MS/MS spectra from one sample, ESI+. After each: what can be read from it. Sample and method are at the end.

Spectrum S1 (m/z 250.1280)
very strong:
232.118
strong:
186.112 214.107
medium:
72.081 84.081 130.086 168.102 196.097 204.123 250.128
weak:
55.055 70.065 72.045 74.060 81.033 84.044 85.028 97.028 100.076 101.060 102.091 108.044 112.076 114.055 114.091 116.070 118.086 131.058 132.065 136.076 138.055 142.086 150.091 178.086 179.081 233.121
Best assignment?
C10H20NO6+; most likely C10H19NO6 as [M+H]+. No structure assigned. Retention 0.3 min.
Possible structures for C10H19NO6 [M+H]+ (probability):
CC(C)C(NCC1(O)OCC(O)C1O)C(=O)O (in silico) (0.12)
CC(C)C(NCC(=O)C(O)C(O)CO)C(=O)O (0.08)
not listed (0.80)
Peak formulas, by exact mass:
72.081 = C4H10N+
84.081 = C5H10N+
97.028 = C5H5O2+
100.076 = C5H10NO+
101.060 = C5H9O2+
112.076 = C6H10NO+
118.086 = C5H12NO2+
130.086 = C6H12NO2+
150.091 = C9H12NO+
168.102 = C9H14NO2+ loss of CH6O4
178.086 = C10H12NO2+ loss of H8O4
186.112 = C9H16NO3+ loss of CH2O2 + H2O
196.097 = C10H14NO3+ loss of 3 H2O
204.123 = C9H18NO4+ loss of CH2O2
214.107 = C10H16NO4+ loss of 2 H2O
232.118 = C10H18NO5+ loss of H2O
250.128 = precursor

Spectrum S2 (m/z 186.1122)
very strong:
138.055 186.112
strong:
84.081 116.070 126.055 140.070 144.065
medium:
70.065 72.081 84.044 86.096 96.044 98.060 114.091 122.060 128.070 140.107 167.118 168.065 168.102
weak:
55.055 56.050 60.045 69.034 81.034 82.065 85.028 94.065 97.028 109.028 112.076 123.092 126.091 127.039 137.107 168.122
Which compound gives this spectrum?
Composition C9H16NO3+; not identified further. Retention 0.3 min.
Possible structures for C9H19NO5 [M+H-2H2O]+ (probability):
3,4,5,6-tetrahydroxy-2-(propan-2-ylamino)hexanal, CC(C)NC(C=O)C(O)C(O)C(O)CO (0.10)
not listed (0.90)
Peak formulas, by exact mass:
55.055 = C4H7+
56.050 = C3H6N+
60.045 = C2H6NO+
69.034 = C4H5O+
70.065 = C4H8N+
72.081 = C4H10N+
81.034 = C5H5O+
82.065 = C5H8N+
84.044 = C4H6NO+
84.081 = C5H10N+
85.028 = C4H5O2+
86.096 = C5H12N+
94.065 = C6H8N+ loss of C3H8O3
96.044 = C5H6NO+ loss of C4H10O2
97.028 = C5H5O2+ loss of C4H11NO
98.060 = C5H8NO+ loss of C4H8O2
109.028 = C6H5O2+ loss of C3H11NO
112.076 = C6H10NO+ loss of C3H6O2
114.091 = C6H12NO+ loss of C3H4O2
116.070 = C5H10NO2+ loss of C4H6O
122.060 = C7H8NO+ loss of C2H8O2
126.055 = C6H8NO2+ loss of C3H8O
126.091 = C7H12NO+ loss of C2H4O2
127.039 = C6H7O3+ loss of C3H9N
128.070 = C6H10NO2+ loss of C3H6O
138.055 = C7H8NO2+ loss of C2H8O
140.070 = C7H10NO2+ loss of C2H6O
140.107 = C8H14NO+ loss of CH2O2
144.065 = C6H10NO3+ loss of C3H6
168.102 = C9H14NO2+ loss of H2O
186.112 = precursor

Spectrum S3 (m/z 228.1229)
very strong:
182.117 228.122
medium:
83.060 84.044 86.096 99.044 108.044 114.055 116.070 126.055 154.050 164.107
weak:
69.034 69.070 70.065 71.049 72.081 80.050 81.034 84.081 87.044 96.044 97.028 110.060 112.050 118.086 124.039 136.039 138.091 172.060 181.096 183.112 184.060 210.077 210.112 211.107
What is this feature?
Composition C11H18NO4+; not identified further. Retention 0.4 min.
Peak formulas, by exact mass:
69.034 = C4H5O+
69.070 = C5H9+
70.065 = C4H8N+
72.081 = C4H10N+
81.034 = C5H5O+
84.044 = C4H6NO+
84.081 = C5H10N+
86.096 = C5H12N+
87.044 = C4H7O2+
96.044 = C5H6NO+
97.028 = C5H5O2+
99.044 = C5H7O2+
108.044 = C6H6NO+
114.055 = C5H8NO2+
116.070 = C5H10NO2+
124.039 = C6H6NO2+
126.055 = C6H8NO2+
154.050 = C7H8NO3+ loss of C4H10O
164.107 = C10H14NO+ loss of CH2O2 + H2O
182.117 = C10H16NO2+ loss of CH2O2
184.060 = C8H10NO4+ loss of C3H8
210.112 = C11H16NO3+ loss of H2O
228.122 = precursor

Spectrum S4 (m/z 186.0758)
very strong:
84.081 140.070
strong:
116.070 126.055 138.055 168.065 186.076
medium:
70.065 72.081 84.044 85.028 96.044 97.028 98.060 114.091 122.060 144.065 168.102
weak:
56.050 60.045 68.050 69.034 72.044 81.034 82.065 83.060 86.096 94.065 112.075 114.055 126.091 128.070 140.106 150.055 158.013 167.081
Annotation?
Composition C8H12NO4+; not identified further. Retention 0.3 min.
Peak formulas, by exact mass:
56.050 = C3H6N+
68.050 = C4H6N+
69.034 = C4H5O+
70.065 = C4H8N+
72.044 = C3H6NO+
72.081 = C4H10N+
81.034 = C5H5O+
82.065 = C5H8N+
84.044 = C4H6NO+
84.081 = C5H10N+
85.028 = C4H5O2+
86.096 = C5H12N+ loss of C3O4
94.065 = C6H8N+ loss of C2H4O4
96.044 = C5H6NO+ loss of C3H6O3
97.028 = C5H5O2+ loss of C3H7NO2
98.060 = C5H8NO+ loss of C3H4O3
112.075 = C6H10NO+ loss of C2H2O3
114.055 = C5H8NO2+ loss of C3H4O2
114.091 = C6H12NO+ loss of C2O3
116.070 = C5H10NO2+ loss of C3H2O2
122.060 = C7H8NO+ loss of CH2O2 + H2O
126.055 = C6H8NO2+ loss of C2H4O2
128.070 = C6H10NO2+ loss of C2H2O2
138.055 = C7H8NO2+ loss of CH4O2
140.070 = C7H10NO2+ loss of CH2O2
144.065 = C6H10NO3+ loss of C2H2O
168.065 = C8H10NO3+ loss of H2O
186.076 = precursor

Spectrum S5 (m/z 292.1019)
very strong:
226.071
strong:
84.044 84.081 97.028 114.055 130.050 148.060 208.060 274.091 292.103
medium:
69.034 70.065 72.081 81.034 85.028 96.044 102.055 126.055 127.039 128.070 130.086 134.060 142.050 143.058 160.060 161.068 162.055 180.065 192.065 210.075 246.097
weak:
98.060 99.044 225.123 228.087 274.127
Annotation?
Composition C11H18NO8+; not identified further. Retention 0.3 min.
Peak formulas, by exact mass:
69.034 = C4H5O+
70.065 = C4H8N+
72.081 = C4H10N+
81.034 = C5H5O+
84.044 = C4H6NO+
84.081 = C5H10N+
85.028 = C4H5O2+
96.044 = C5H6NO+
97.028 = C5H5O2+
98.060 = C5H8NO+
99.044 = C5H7O2+
102.055 = C4H8NO2+
114.055 = C5H8NO2+
126.055 = C6H8NO2+
127.039 = C6H7O3+
128.070 = C6H10NO2+
130.050 = C5H8NO3+
130.086 = C6H12NO2+
134.060 = C8H8NO+
142.050 = C6H8NO3+
148.060 = C5H10NO4+
160.060 = C6H10NO4+
162.055 = C9H8NO2+
180.065 = C9H10NO3+
192.065 = C10H10NO3+
208.060 = C10H10NO4+ loss of CH8O4
210.075 = C10H12NO4+ loss of CH6O4
226.071 = C10H12NO5+ loss of CH6O3
228.087 = C10H14NO5+ loss of CH2O2 + H2O
246.097 = C10H16NO6+ loss of CH2O2
274.091 = C11H16NO7+ loss of H2O
292.103 = precursor

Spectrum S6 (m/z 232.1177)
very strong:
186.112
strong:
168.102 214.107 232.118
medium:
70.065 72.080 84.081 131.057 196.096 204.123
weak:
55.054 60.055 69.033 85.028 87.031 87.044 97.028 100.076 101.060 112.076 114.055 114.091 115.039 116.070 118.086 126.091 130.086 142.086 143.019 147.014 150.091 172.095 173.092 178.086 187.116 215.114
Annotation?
Composition C10H18NO5+; not identified further. Retention 0.3 min.
Peak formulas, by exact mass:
70.065 = C4H8N+
72.080 = C4H10N+
84.081 = C5H10N+
85.028 = C4H5O2+
97.028 = C5H5O2+
100.076 = C5H10NO+
101.060 = C5H9O2+
126.091 = C7H12NO+
130.086 = C6H12NO2+
150.091 = C9H12NO+ loss of CH6O4
168.102 = C9H14NO2+ loss of CH2O2 + H2O
186.112 = C9H16NO3+ loss of CH2O2
196.096 = C10H14NO3+ loss of 2 H2O
204.123 = C9H18NO4+ loss of CO
214.107 = C10H16NO4+ loss of H2O
232.118 = precursor

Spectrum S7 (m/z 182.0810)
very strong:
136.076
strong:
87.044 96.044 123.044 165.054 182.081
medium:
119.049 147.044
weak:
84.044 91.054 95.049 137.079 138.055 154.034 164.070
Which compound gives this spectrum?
C9H11NO3, [M+H]+: Tyrosine or an isomer (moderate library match). NC(Cc1ccc(O)cc1)C(=O)O. Retention 0.4 min.
Peak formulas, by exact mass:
91.054 = C7H7+ loss of C2H5NO3
95.049 = C6H7O+ loss of C3H5NO2
119.049 = C8H7O+ loss of CH5NO2
123.044 = C7H7O2+ loss of C2H5NO
136.076 = C8H10NO+ loss of CH2O2
147.044 = C9H7O2+ loss of H2O + NH3
165.054 = C9H9O3+ loss of NH3
182.081 = precursor

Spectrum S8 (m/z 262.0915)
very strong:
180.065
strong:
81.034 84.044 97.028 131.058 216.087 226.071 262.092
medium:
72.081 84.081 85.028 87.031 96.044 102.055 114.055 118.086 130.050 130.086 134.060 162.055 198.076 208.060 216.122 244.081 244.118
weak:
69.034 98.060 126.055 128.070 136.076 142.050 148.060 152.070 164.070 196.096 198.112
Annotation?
Composition C10H16NO7+; not identified further. Retention 0.3 min.
Peak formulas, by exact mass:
69.034 = C4H5O+
72.081 = C4H10N+
81.034 = C5H5O+
84.044 = C4H6NO+
84.081 = C5H10N+
85.028 = C4H5O2+
96.044 = C5H6NO+
97.028 = C5H5O2+
98.060 = C5H8NO+
102.055 = C4H8NO2+
114.055 = C5H8NO2+
118.086 = C5H12NO2+
126.055 = C6H8NO2+
128.070 = C6H10NO2+
130.050 = C5H8NO3+
130.086 = C6H12NO2+
134.060 = C8H8NO+
136.076 = C8H10NO+
142.050 = C6H8NO3+
148.060 = C5H10NO4+
152.070 = C8H10NO2+
162.055 = C9H8NO2+
164.070 = C9H10NO2+ loss of CH6O5
180.065 = C9H10NO3+ loss of CH6O4
198.076 = C9H12NO4+ loss of CH2O2 + H2O
208.060 = C10H10NO4+ loss of 3 H2O
216.087 = C9H14NO5+ loss of CH2O2
226.071 = C10H12NO5+ loss of 2 H2O
244.081 = C10H14NO6+ loss of H2O
262.092 = precursor

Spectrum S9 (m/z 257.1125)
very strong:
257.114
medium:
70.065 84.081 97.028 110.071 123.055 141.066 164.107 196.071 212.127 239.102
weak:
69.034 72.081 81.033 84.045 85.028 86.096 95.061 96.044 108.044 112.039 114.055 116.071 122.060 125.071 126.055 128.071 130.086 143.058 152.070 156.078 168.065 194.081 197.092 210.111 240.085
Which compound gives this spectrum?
Composition C11H17N2O5+; not identified further. Retention 0.4 min.
Possible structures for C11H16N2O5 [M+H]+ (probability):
1-(beta-Ribofuranosyl)-1,4-dihydronicotinamide, NC(=O)C1=CN(C2OC(CO)C(O)C2O)C=CC1 (0.24)
O=C(NC1OC(CO)C(O)C1O)C1C=NC=CC1 (0.04)
not listed (0.72)
Peak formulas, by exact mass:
69.034 = C4H5O+
70.065 = C4H8N+
72.081 = C4H10N+
81.033 = C5H5O+
84.045 = C4H6NO+
84.081 = C5H10N+
85.028 = C4H5O2+
86.096 = C5H12N+
95.061 = C5H7N2+
96.044 = C5H6NO+
97.028 = C5H5O2+
108.044 = C6H6NO+
112.039 = C5H6NO2+
114.055 = C5H8NO2+
116.071 = C5H10NO2+
122.060 = C7H8NO+
123.055 = C6H7N2O+
125.071 = C6H9N2O+
126.055 = C6H8NO2+
128.071 = C6H10NO2+
130.086 = C6H12NO2+
141.066 = C6H9N2O2+
152.070 = C8H10NO2+
164.107 = C10H14NO+ loss of CH3NO4
168.065 = C8H10NO3+ loss of C3H7NO2
194.081 = C10H12NO3+ loss of CH5NO2
197.092 = C9H13N2O3+ loss of C2H4O2
239.102 = C11H15N2O4+ loss of H2O
257.114 = precursor

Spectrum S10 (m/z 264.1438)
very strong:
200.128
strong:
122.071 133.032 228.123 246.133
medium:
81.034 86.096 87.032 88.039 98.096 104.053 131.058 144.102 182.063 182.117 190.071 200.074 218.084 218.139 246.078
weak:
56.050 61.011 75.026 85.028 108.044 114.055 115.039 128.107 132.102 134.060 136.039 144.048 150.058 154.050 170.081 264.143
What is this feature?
C11H22NO6+; most likely C11H21NO6 as [M+H]+. No structure assigned. Retention 0.4 min.
Possible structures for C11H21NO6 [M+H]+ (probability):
CC(C)CC(NCC(=O)C(O)C(O)CO)C(=O)O (0.19)
CC(C)CC(NCC1(O)OCC(O)C1O)C(=O)O (in silico) (0.06)
not listed (0.75)
Peak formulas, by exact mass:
56.050 = C3H6N+
81.034 = C5H5O+
85.028 = C4H5O2+
86.096 = C5H12N+
88.039 = C3H6NO2+
98.096 = C6H12N+
108.044 = C6H6NO+
114.055 = C5H8NO2+
115.039 = C5H7O3+
128.107 = C7H14NO+
132.102 = C6H14NO2+
134.060 = C8H8NO+
136.039 = C7H6NO2+
144.102 = C7H14NO2+
170.081 = C8H12NO3+ loss of C3H10O3
182.117 = C10H16NO2+ loss of CH6O4
190.071 = C7H12NO5+ loss of C4H10O
200.128 = C10H18NO3+ loss of CH2O2 + H2O
218.139 = C10H20NO4+ loss of CH2O2
228.123 = C11H18NO4+ loss of 2 H2O
246.133 = C11H20NO5+ loss of H2O
264.143 = precursor

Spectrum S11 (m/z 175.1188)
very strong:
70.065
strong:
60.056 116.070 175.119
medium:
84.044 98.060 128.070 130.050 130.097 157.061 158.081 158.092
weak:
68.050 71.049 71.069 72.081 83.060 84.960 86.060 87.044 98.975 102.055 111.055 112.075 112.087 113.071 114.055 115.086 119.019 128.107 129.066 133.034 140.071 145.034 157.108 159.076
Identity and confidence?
C6H14N4O2, [M+H]+: Arginine or an isomer (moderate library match). N=C(N)NCCCC(N)C(=O)O. Retention 0.3 min.
Peak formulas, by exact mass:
70.065 = C4H8N+
71.049 = C4H7O+
72.081 = C4H10N+
98.060 = C5H8NO+ loss of CH7N3O
112.087 = C5H10N3+ loss of CH5NO2
113.071 = C5H9N2O+ loss of CH6N2O
115.086 = C5H11N2O+ loss of CH4N2O
116.070 = C5H10NO2+ loss of CH5N3
130.097 = C5H12N3O+ loss of CH3NO
157.108 = C6H13N4O+ loss of H2O
158.092 = C6H12N3O2+ loss of NH3
175.119 = precursor

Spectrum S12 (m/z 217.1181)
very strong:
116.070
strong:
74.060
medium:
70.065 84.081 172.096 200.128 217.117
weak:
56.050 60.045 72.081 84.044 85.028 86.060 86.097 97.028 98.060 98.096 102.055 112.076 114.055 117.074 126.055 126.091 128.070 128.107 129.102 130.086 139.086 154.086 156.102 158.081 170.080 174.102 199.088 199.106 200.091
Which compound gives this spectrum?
C9H17N2O4+; most likely C9H16N2O4 as [M+H]+. No structure assigned. Retention 0.3 min.
Possible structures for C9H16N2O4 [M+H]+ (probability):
H-thr-pro-oh, CC(O)C(N)C(=O)N1CCCC1C(=O)O (0.47)
not listed (0.53)
Peak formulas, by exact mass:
56.050 = C3H6N+
70.065 = C4H8N+
72.081 = C4H10N+
74.060 = C3H8NO+
84.044 = C4H6NO+
84.081 = C5H10N+
98.096 = C6H12N+
116.070 = C5H10NO2+
128.107 = C7H14NO+ loss of C2H3NO3
129.102 = C6H13N2O+ loss of C3H4O3
130.086 = C6H12NO2+ loss of C3H5NO2
154.086 = C8H12NO2+ loss of CH5NO2
158.081 = C7H12NO3+ loss of C2H5NO
172.096 = C8H14NO3+ loss of CH3NO
200.091 = C9H14NO4+ loss of NH3
217.117 = precursor

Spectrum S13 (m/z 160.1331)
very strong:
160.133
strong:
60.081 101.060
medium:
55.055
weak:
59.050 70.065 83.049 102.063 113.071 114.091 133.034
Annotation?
Composition C8H18NO2+; not identified further. Retention 0.3 min.
Peak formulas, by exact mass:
55.055 = C4H7+
60.081 = C3H10N+
70.065 = C4H8N+ loss of C4H10O2
83.049 = C5H7O+ loss of C3H11NO
101.060 = C5H9O2+ loss of C3H9N
160.133 = precursor

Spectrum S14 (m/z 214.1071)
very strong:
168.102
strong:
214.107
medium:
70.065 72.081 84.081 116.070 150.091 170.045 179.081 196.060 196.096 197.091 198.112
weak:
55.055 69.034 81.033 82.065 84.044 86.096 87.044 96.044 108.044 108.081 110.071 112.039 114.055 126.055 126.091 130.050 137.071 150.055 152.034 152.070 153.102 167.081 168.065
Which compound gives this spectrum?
Composition C10H16NO4+; not identified further. Retention 0.4 min.
Peak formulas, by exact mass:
55.055 = C4H7+
69.034 = C4H5O+
70.065 = C4H8N+
72.081 = C4H10N+
81.033 = C5H5O+
82.065 = C5H8N+
84.044 = C4H6NO+
84.081 = C5H10N+
86.096 = C5H12N+
87.044 = C4H7O2+
96.044 = C5H6NO+
108.044 = C6H6NO+
108.081 = C7H10N+
112.039 = C5H6NO2+
114.055 = C5H8NO2+
116.070 = C5H10NO2+ loss of C5H6O2
126.055 = C6H8NO2+ loss of C4H8O2
126.091 = C7H12NO+ loss of C3H4O3
150.055 = C8H8NO2+ loss of C2H8O2
150.091 = C9H12NO+ loss of CH2O2 + H2O
152.034 = C7H6NO3+ loss of C3H10O
152.070 = C8H10NO2+ loss of C2H6O2
168.065 = C8H10NO3+ loss of C2H6O
168.102 = C9H14NO2+ loss of CH2O2
170.045 = C7H8NO4+ loss of C3H8
196.096 = C10H14NO3+ loss of H2O
214.107 = precursor

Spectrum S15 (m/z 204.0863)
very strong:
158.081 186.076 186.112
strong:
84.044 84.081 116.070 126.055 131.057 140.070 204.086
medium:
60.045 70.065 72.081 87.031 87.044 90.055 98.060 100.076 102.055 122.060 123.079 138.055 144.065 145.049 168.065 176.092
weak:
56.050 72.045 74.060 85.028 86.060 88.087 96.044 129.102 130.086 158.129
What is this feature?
Composition C8H14NO5+; not identified further. Retention 0.3 min.
Peak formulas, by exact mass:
56.050 = C3H6N+
60.045 = C2H6NO+
70.065 = C4H8N+
72.045 = C3H6NO+
72.081 = C4H10N+
74.060 = C3H8NO+
84.044 = C4H6NO+
84.081 = C5H10N+
85.028 = C4H5O2+
86.060 = C4H8NO+
87.044 = C4H7O2+
90.055 = C3H8NO2+
96.044 = C5H6NO+
98.060 = C5H8NO+
100.076 = C5H10NO+
102.055 = C4H8NO2+
116.070 = C5H10NO2+ loss of C3H4O3
122.060 = C7H8NO+ loss of CH6O4
126.055 = C6H8NO2+ loss of C2H6O3
130.086 = C6H12NO2+ loss of C2H2O3
138.055 = C7H8NO2+ loss of CH6O3
140.070 = C7H10NO2+ loss of CH2O2 + H2O
144.065 = C6H10NO3+ loss of C2H4O2
145.049 = C6H9O4+ loss of C2H5NO
158.081 = C7H12NO3+ loss of CH2O2
168.065 = C8H10NO3+ loss of 2 H2O
176.092 = C7H14NO4+ loss of CO
186.076 = C8H12NO4+ loss of H2O
204.086 = precursor

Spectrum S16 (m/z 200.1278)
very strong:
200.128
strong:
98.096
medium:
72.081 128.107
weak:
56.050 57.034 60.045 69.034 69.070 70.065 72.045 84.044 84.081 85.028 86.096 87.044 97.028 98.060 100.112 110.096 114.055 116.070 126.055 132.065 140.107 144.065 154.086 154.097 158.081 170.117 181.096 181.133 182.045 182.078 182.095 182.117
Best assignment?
Composition C10H18NO3+; not identified further. Retention 0.4 min.
Peak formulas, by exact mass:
56.050 = C3H6N+
69.034 = C4H5O+
69.070 = C5H9+
70.065 = C4H8N+
72.045 = C3H6NO+
72.081 = C4H10N+
84.044 = C4H6NO+
84.081 = C5H10N+
85.028 = C4H5O2+
86.096 = C5H12N+
87.044 = C4H7O2+
97.028 = C5H5O2+
98.096 = C6H12N+
100.112 = C6H14N+
126.055 = C6H8NO2+ loss of C4H10O
128.107 = C7H14NO+ loss of C3H4O2
140.107 = C8H14NO+ loss of C2H4O2
144.065 = C6H10NO3+ loss of C4H8
154.086 = C8H12NO2+ loss of C2H6O
182.117 = C10H16NO2+ loss of H2O
200.128 = precursor

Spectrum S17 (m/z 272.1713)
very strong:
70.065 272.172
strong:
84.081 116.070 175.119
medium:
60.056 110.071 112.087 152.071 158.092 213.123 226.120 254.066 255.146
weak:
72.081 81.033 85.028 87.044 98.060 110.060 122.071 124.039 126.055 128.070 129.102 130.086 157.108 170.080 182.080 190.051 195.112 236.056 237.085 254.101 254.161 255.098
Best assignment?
Level 3: C11H21N5O3 | [M+H]+ | Prolylarginine or isomer | N=C(N)NCCCC(NC(=O)C1CCCN1)C(=O)O. Retention 0.3 min.
Peak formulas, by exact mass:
70.065 = C4H8N+
72.081 = C4H10N+
84.081 = C5H10N+
98.060 = C5H8NO+
110.071 = C5H8N3+
112.087 = C5H10N3+
116.070 = C5H10NO2+
130.086 = C6H12NO2+
157.108 = C6H13N4O+
158.092 = C6H12N3O2+
175.119 = C6H15N4O2+ loss of C5H7NO
195.112 = C10H15N2O2+ loss of CH7N3O
213.123 = C10H17N2O3+ loss of CH5N3
254.161 = C11H20N5O2+ loss of H2O
255.146 = C11H19N4O3+ loss of NH3
272.172 = precursor

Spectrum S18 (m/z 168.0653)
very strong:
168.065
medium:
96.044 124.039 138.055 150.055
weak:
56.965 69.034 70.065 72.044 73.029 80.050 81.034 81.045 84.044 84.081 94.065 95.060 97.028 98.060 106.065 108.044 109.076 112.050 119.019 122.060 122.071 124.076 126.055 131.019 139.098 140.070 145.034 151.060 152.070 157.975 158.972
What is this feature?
Composition C8H10NO3+; not identified further. Retention 0.3 min.
Peak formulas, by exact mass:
69.034 = C4H5O+ loss of C4H5NO2
70.065 = C4H8N+ loss of C4H2O3
72.044 = C3H6NO+ loss of C5H4O2
73.029 = C3H5O2+ loss of C5H5NO
80.050 = C5H6N+ loss of C3H4O3
81.034 = C5H5O+ loss of C3H5NO2
84.044 = C4H6NO+ loss of C4H4O2
84.081 = C5H10N+ loss of C3O3
94.065 = C6H8N+ loss of C2H2O3
96.044 = C5H6NO+ loss of C3H4O2
97.028 = C5H5O2+ loss of C3H5NO
98.060 = C5H8NO+ loss of C3H2O2
106.065 = C7H8N+ loss of CH2O3
108.044 = C6H6NO+ loss of C2H4O2
122.060 = C7H8NO+ loss of CH2O2
124.039 = C6H6NO2+ loss of C2H4O
124.076 = C7H10NO+ loss of CO2
126.055 = C6H8NO2+ loss of C2H2O
138.055 = C7H8NO2+ loss of CH2O
140.070 = C7H10NO2+ loss of CO
150.055 = C8H8NO2+ loss of H2O
168.065 = precursor

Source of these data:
Organism or sample type: Mus musculus
Instrument: Q Exactive
Latitude and longitude as deposited: 42.06 N, 87.67 W
Material: stool
Sleep: sleep deprivation
Time: post stress
Treatment: BBS (control)
Method: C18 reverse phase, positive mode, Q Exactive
Extract: methanol-water (1:1)
Strain: C57BL/6N
Title: ONR Primary - Stool
MassIVE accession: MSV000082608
